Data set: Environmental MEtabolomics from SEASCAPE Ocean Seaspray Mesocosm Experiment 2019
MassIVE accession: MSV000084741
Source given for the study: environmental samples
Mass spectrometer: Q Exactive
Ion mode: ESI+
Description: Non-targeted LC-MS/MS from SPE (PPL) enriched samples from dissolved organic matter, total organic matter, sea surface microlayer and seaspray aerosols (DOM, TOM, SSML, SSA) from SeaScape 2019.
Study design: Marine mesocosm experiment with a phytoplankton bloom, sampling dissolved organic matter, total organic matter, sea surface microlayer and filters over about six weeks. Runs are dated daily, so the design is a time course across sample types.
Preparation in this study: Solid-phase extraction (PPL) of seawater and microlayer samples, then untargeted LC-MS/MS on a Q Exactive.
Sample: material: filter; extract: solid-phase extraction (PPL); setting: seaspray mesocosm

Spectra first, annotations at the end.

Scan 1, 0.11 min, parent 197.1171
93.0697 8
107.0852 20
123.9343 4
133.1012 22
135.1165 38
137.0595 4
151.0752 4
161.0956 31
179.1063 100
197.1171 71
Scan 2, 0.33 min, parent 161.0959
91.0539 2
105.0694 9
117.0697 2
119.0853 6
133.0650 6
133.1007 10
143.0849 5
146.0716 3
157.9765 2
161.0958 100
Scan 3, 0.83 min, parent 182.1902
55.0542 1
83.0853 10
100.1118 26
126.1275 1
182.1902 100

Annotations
1 (197.1171): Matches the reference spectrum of Loliolide. Formula C11H16O3, ion [M+H]+, structure CC1(C)CC(O)CC2(C)OC(=O)C=C12. No standard was run, so an isomer is possible. Class: Organoheterocyclic compounds > Benzofurans.
Peak assignments: m/z 197.1171 precursor; m/z 179.1063 C11H15O2+ (H2O lost); m/z 161.0956 C11H13O+ (2 H2O lost); m/z 151.0752 C9H11O2+ (C2H6O lost); m/z 137.0595 C8H9O2+ (C3H8O lost); m/z 135.1165 C10H15+ (CH2O3 lost); m/z 133.1012 C10H13+ (CH2O2 + H2O lost); m/z 107.0852 C8H11+ (C3H6O3 lost); m/z 93.0697 C7H9+ (C4H8O3 lost)
2 (161.0959): Composition C11H13O+; not identified further. Possibly formed in the source.
Peak assignments: m/z 161.0958 precursor; m/z 146.0716 C10H10O+•; m/z 143.0849 C11H11+ (H2O lost); m/z 133.1007 C10H13+ (CO lost); m/z 133.0650 C9H9O+ (C2H4 lost); m/z 119.0853 C9H11+ (C2H2O lost); m/z 117.0697 C9H9+ (C2H4O lost); m/z 105.0694 C8H9+ (C3H4O lost); m/z 91.0539 C7H7+ (C4H6O lost)
3 (182.1902): Composition C12H24N+; not identified further.
Peak assignments: m/z 182.1902 precursor; m/z 126.1275 C8H16N+ (C4H8 lost); m/z 100.1118 C6H14N+ (C6H10 lost); m/z 83.0853 C6H11+ (C6H13N lost); m/z 55.0542 C4H7+ (C8H17N lost)
